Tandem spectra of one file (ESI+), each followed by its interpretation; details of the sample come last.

{"spectrum": 1, "parent_mz": 345.2010, "z": "1+", "peaks": [[147.0898, 15.3], [163.1213, 37.8, "C10H15N2+ loss of C6H14O6"], [173.1056, 12.4, "C11H13N2+ loss of C5H16O6"], [177.1370, 35.5, "C11H17N2+ loss of C5H12O6"], [189.1387, 11.9, "C12H17N2+ loss of C4H12O6"], [215.1176, 11.5, "C13H15N2O+ loss of C3H14O5"], [219.1146, 11.8], [219.1469, 22.4, "C13H19N2O+ loss of C3H10O5"], [231.1480, 21.5, "C14H19N2O+ loss of C2H10O5"], [237.1566, 21.5, "C13H21N2O2+ loss of C3H8O4"], [245.1659, 11.5], [249.1590, 26.2, "C14H21N2O2+ loss of C2H8O4"], [255.1695, 15.4, "C13H23N2O3+ loss of C3H6O3"], [261.1541, 13.3], [267.1706, 37.6, "C14H23N2O3+ loss of C2H6O3"], [273.1588, 21.7, "C16H21N2O2+ loss of H8O4"], [279.1701, 10.8, "C15H23N2O3+ loss of CH6O3"], [291.1684, 24.4, "C16H23N2O3+ loss of 3 H2O"], [309.1802, 25.4, "C16H25N2O4+ loss of 2 H2O"], [327.1896, 46.7, "C16H27N2O5+ loss of H2O"], [343.1721, 17.3], [345.1993, 100.0, "C16H29N2O6+ precursor"]]}
Call: Likely formula C16H28N2O6 ([M+H]+, ion C16H29N2O6+). Retention time: 2.3 min.

{"spectrum": 2, "parent_mz": 249.1231, "z": "1+", "peaks": [[133.0751, 57.5, "C8H9N2+ loss of C5H8O3"], [150.0556, 15.2, "C8H8NO2+ loss of C5H9NO"], [150.1025, 50.4], [159.0895, 11.5, "C10H11N2+ loss of C3H6O3"], [162.1253, 11.0, "C11H16N+ loss of C2HNO3"], [163.0842, 12.0, "C9H11N2O+ loss of C4H6O2"], [165.1379, 21.4, "C10H17N2+ loss of C3O3"], [175.0848, 59.7, "C10H11N2O+ loss of C3H6O2"], [176.0337, 14.5, "C9H6NO3+ loss of C4H11N"], [176.0929, 19.8], [177.1006, 10.9, "C10H13N2O+ loss of C3H4O2"], [179.1525, 19.3], [185.1051, 11.9, "C12H13N2+ loss of CH2O2 + H2O"], [188.0908, 10.4], [189.0978, 10.7], [193.0598, 100.0, "C9H9N2O3+ loss of C4H8"], [193.0955, 25.7, "C10H13N2O2+ loss of C3H4O"], [203.1163, 31.7, "C12H15N2O+ loss of CH2O2"], [221.1752, 50.5], [231.1122, 20.2, "C13H15N2O2+ loss of H2O"], [247.1463, 12.9], [249.1241, 26.6, "C13H17N2O3+ precursor"]]}
Call: Likely formula C13H16N2O3 ([M+H]+, ion C13H17N2O3+). Retention time: 2.4 min.

{"spectrum": 3, "parent_mz": 212.0909, "z": "1+", "peaks": [[91.0524, 9.0, "C7H7+ loss of C3H7NO4"], [98.0593, 6.2, "C5H8NO+ loss of C5H6O3"], [105.0679, 26.7, "C8H9+ loss of C2H5NO4"], [109.0735, 5.7], [110.0587, 16.7, "C6H8NO+ loss of C4H6O3"], [120.0798, 23.8, "C8H10N+ loss of C2H4O4"], [125.0691, 5.9], [128.0577, 5.5], [136.0751, 23.8, "C8H10NO+ loss of C2H4O3"], [138.0551, 6.1, "C7H8NO2+ loss of C3H6O2"], [138.0911, 14.7, "C8H12NO+ loss of C2H2O3"], [146.0798, 6.2, "C6H12NO3+ loss of C4H2O"], [148.0748, 29.9, "C9H10NO+ loss of CH2O2 + H2O"], [149.0845, 11.1], [152.0701, 6.3, "C8H10NO2+ loss of C2H4O2"], [165.1031, 5.5], [166.0849, 100.0, "C9H12NO2+ loss of CH2O2"], [167.0874, 10.5], [170.0590, 5.6], [171.0917, 5.8], [184.0950, 11.5, "C9H14NO3+ loss of CO"], [210.1100, 6.6]]}
Call: The ion is C10H14NO4+. Retention time: 2.4 min.

{"spectrum": 4, "parent_mz": 332.1958, "z": "1+", "peaks": [[81.0336, 10.0, "C5H5O+"], [103.0545, 6.5, "C8H7+"], [105.0690, 49.3, "C8H9+"], [121.0637, 6.5, "C8H9O+"], [123.0436, 7.4, "C7H7O2+"], [135.0910, 6.7], [137.1052, 6.0, "C8H13N2+ loss of C10H13NO3"], [147.0437, 6.5, "C9H7O2+ loss of C9H19N3O"], [193.0957, 9.9, "C10H13N2O2+ loss of C8H13NO"], [216.1022, 14.0, "C13H14NO2+ loss of C5H12N2O"], [219.0639, 13.0], [222.1084, 8.4], [255.1481, 7.8, "C16H19N2O+ loss of C2H7NO2"], [276.1211, 6.5], [297.1587, 22.6, "C18H21N2O2+ loss of H2O + NH3"], [312.2001, 6.7], [314.1886, 6.0], [315.1702, 100.0, "C18H23N2O3+ loss of NH3"], [316.1730, 21.8], [329.2061, 6.9], [330.2070, 26.6], [332.1963, 63.7, "C18H26N3O3+ precursor"]]}
Call: The ion is C18H26N3O3+. Retention time: 2.4 min.

{"spectrum": 5, "parent_mz": 269.1487, "z": "1+", "peaks": [[105.0697, 30.8, "C8H9+ loss of C5H12N2O4"], [134.0948, 17.3, "C9H12N+ loss of C4H9NO4"], [135.0911, 16.6], [147.0905, 24.6], [148.0985, 40.6], [149.1052, 55.0, "C9H13N2+ loss of C4H8O4"], [159.0906, 20.5, "C10H11N2+ loss of C3H10O4"], [161.1066, 47.3, "C10H13N2+ loss of C3H8O4"], [162.0893, 37.0, "C10H12NO+ loss of C3H9NO3"], [163.1225, 23.0, "C10H15N2+ loss of C3H6O4"], [164.1070, 23.5, "C10H14NO+ loss of C3H7NO3"], [177.1007, 21.8, "C10H13N2O+ loss of C3H8O3"], [187.1217, 36.8, "C12H15N2+ loss of CH6O4"], [189.1019, 20.5, "C11H13N2O+ loss of C2H8O3"], [190.0843, 43.6, "C11H12NO2+ loss of C2H9NO2"], [195.1125, 17.1, "C10H15N2O2+ loss of C3H6O2"], [197.1277, 19.0, "C10H17N2O2+ loss of C3H4O2"], [205.1333, 100.0, "C12H17N2O+ loss of CH2O2 + H2O"], [233.1279, 21.9, "C13H17N2O2+ loss of 2 H2O"], [251.1347, 22.5], [267.2057, 16.5], [269.1486, 25.5, "C13H21N2O4+ precursor"]]}
Call: Likely formula C13H20N2O4 ([M+H]+, ion C13H21N2O4+). Retention time: 2.6 min.

{"spectrum": 6, "parent_mz": 302.1497, "z": "1+", "peaks": [[160.0839, 10.0], [173.1040, 8.0], [185.1051, 12.8, "C12H13N2+ loss of C4H7NO3"], [186.1051, 7.1], [198.0994, 10.7], [199.1105, 17.5, "C14H15O+ loss of C2H5N3O2"], [200.1195, 9.7], [212.1171, 71.7, "C13H14N3+ loss of C3H6O3"], [213.1224, 19.5], [214.1338, 43.3], [226.0850, 11.0, "C14H12NO2+ loss of C2H8N2O"], [226.1334, 9.1, "C14H16N3+ loss of C2H4O3"], [238.1327, 13.9, "C15H16N3+ loss of CH2O2 + H2O"], [242.1283, 100.0, "C14H16N3O+ loss of C2H4O2"], [243.1285, 8.9], [248.1044, 14.1], [256.1437, 10.8, "C15H18N3O+ loss of CH2O2"], [266.1277, 13.8, "C16H16N3O+ loss of 2 H2O"], [272.1374, 8.8, "C15H18N3O2+ loss of CH2O"], [284.1394, 15.5, "C16H18N3O2+ loss of H2O"], [300.1720, 17.5], [302.1510, 10.8, "C16H20N3O3+ precursor"]]}
Call: Likely formula C16H19N3O3 ([M+H]+, ion C16H20N3O3+). Retention time: 2.6 min.

{"spectrum": 7, "parent_mz": 267.1334, "z": "1+", "peaks": [[133.0734, 6.5], [135.0915, 18.0], [146.0827, 16.6], [147.0906, 14.3], [148.0980, 13.7], [149.1057, 9.0, "C9H13N2+ loss of C4H6O4"], [159.0907, 8.3, "C10H11N2+ loss of C3H8O4"], [161.1069, 26.6, "C10H13N2+ loss of C3H6O4"], [162.1134, 8.7], [173.1063, 16.6, "C11H13N2+ loss of C2H6O4"], [175.1221, 30.9, "C11H15N2+ loss of C2H4O4"], [185.1069, 9.6, "C12H13N2+ loss of CH6O4"], [191.1158, 9.0, "C11H15N2O+ loss of C2H4O3"], [195.1128, 9.1, "C10H15N2O2+ loss of C3H4O2"], [201.1036, 6.7], [203.1163, 28.4, "C12H15N2O+ loss of CH2O2 + H2O"], [208.1185, 14.1], [219.1120, 100.0, "C12H15N2O2+ loss of CH4O2"], [220.1139, 10.4], [221.1267, 15.8, "C12H17N2O2+ loss of CH2O2"], [231.1116, 9.8, "C13H15N2O2+ loss of 2 H2O"], [267.1332, 14.1, "C13H19N2O4+ precursor"]]}
Call: Likely formula C13H18N2O4 ([M+H]+, ion C13H19N2O4+). Retention time: 2.7 min.

{"spectrum": 8, "parent_mz": 255.2061, "z": "1+", "peaks": [[94.0652, 5.2, "C6H8N+ loss of C8H19NO2"], [109.0740, 3.5], [121.0766, 3.5], [123.0901, 23.6, "C7H11N2+ loss of C7H16O2"], [124.0984, 19.7], [137.1064, 12.1, "C8H13N2+ loss of C6H14O2"], [139.0864, 6.2, "C7H11N2O+ loss of C7H16O"], [147.0870, 4.0], [148.0971, 6.1], [151.1218, 5.1, "C9H15N2+ loss of C5H12O2"], [163.1214, 30.2], [164.1241, 4.1], [166.1098, 5.3], [179.1536, 10.7, "C11H19N2+ loss of C3H8O2"], [180.1604, 4.2], [181.1324, 100.0, "C10H17N2O+ loss of C4H10O"], [182.1352, 11.9], [199.1423, 21.6, "C10H19N2O2+ loss of C4H8"], [219.1847, 4.7, "C14H23N2+ loss of 2 H2O"], [237.1944, 32.1, "C14H25N2O+ loss of H2O"], [238.1994, 4.3], [255.2055, 91.9, "C14H27N2O2+ precursor"]]}
Call: The ion is C14H27N2O2+. Retention time: 2.7 min.

{"spectrum": 9, "parent_mz": 196.1326, "z": "1+", "peaks": [[80.0496, 4.2, "C5H6N+ loss of C6H12O2"], [94.0652, 50.3, "C6H8N+ loss of C5H10O2"], [103.0519, 13.6], [120.0810, 13.4, "C8H10N+ loss of C3H8O2"], [121.0741, 14.3], [122.0592, 100.0, "C7H8NO+ loss of C4H10O"], [123.0644, 8.8], [123.0909, 25.8], [130.0609, 4.3], [133.0741, 4.5], [134.0592, 4.6, "C8H8NO+ loss of C3H10O"], [135.0658, 6.1], [135.0920, 13.2], [136.0737, 4.8, "C8H10NO+ loss of C3H8O"], [136.0963, 6.6], [139.0853, 5.7], [145.0858, 5.5], [148.0744, 4.5, "C9H10NO+ loss of C2H8O"], [149.1065, 85.0], [150.1109, 9.8], [177.0992, 4.1], [178.1223, 8.6, "C11H16NO+ loss of H2O"]]}
Call: The ion is C11H18NO2+. Retention time: 2.7 min.

{"spectrum": 10, "parent_mz": 361.1396, "z": "1+", "peaks": [[156.0781, 33.5], [168.0793, 100.0, "C12H10N+ loss of C6H11NO6"], [170.0943, 34.5, "C12H12N+ loss of C6H9NO6"], [180.0791, 41.5, "C13H10N+ loss of C5H11NO6"], [182.0946, 36.8, "C13H12N+ loss of C5H9NO6"], [186.0915, 61.6, "C12H12NO+ loss of C6H9NO5"], [194.0939, 36.9, "C14H12N+ loss of C4H9NO6"], [196.0744, 78.5, "C13H10NO+ loss of C5H11NO5"], [198.0894, 27.4, "C13H12NO+ loss of C5H9NO5"], [210.0915, 56.8, "C14H12NO+ loss of C4H9NO5"], [215.1162, 32.3, "C13H15N2O+ loss of C5H6O5"], [236.0923, 25.2], [238.0852, 52.8, "C15H12NO2+ loss of C3H9NO4"], [242.0778, 43.1, "C14H12NO3+ loss of C4H9NO3"], [254.0801, 50.0, "C15H12NO3+ loss of C3H9NO3"], [256.0953, 46.5, "C15H14NO3+ loss of C3H7NO3"], [266.0804, 33.0, "C16H12NO3+ loss of C2H9NO3"], [271.1090, 32.4], [284.0903, 70.6, "C16H14NO4+ loss of C2H7NO2"], [301.1168, 40.7, "C16H17N2O4+ loss of C2H4O2"], [359.1639, 42.0], [359.1968, 35.1]]}
Call: Likely formula C18H20N2O6 ([M+H]+, ion C18H21N2O6+). Retention time: 2.8 min.

{"spectrum": 11, "parent_mz": 241.1178, "z": "1+", "peaks": [[108.0691, 21.4], [109.0742, 21.2, "C6H9N2+ loss of C5H8O4"], [122.0935, 17.3], [126.0532, 29.7, "C6H8NO2+ loss of C5H9NO2"], [133.0738, 17.5, "C8H9N2+ loss of C3H8O4"], [134.0854, 12.5], [135.0904, 12.1], [136.0989, 27.1], [145.0760, 13.2, "C9H9N2+ loss of C2H8O4"], [147.0920, 13.3], [150.0908, 100.0, "C9H12NO+ loss of C2H5NO3"], [151.0930, 14.5], [151.1221, 42.5, "C9H15N2+ loss of C2H2O4"], [163.1220, 18.9, "C10H15N2+ loss of CH2O4"], [168.1013, 17.3, "C9H14NO2+ loss of C2H3NO2"], [193.1338, 11.6], [195.1113, 51.1, "C10H15N2O2+ loss of CH2O2"], [196.0964, 14.7, "C10H14NO3+ loss of CH3NO"], [199.1211, 14.0], [205.1315, 20.9], [225.1045, 12.2], [239.1551, 12.5]]}
Call: The ion is C11H17N2O4+. Likely class: Carboxylic acids and derivatives. Retention time: 2.8 min.

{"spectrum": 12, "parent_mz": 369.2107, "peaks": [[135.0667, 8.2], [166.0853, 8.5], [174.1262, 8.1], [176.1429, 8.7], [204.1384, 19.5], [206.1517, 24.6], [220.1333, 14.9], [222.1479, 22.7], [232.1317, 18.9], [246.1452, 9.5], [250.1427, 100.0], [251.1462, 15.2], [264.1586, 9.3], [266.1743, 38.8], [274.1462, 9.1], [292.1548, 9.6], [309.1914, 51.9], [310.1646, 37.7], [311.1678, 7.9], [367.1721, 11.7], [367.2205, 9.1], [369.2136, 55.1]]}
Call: Not annotated. Retention time: 2.8 min.

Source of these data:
Source: Solanum tuberosum
MS platform: maXis
Preparation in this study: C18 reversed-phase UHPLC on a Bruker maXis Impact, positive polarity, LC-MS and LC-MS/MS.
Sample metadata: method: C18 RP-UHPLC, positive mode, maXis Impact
Data set: Food potato 2018
Tags: Food, potato
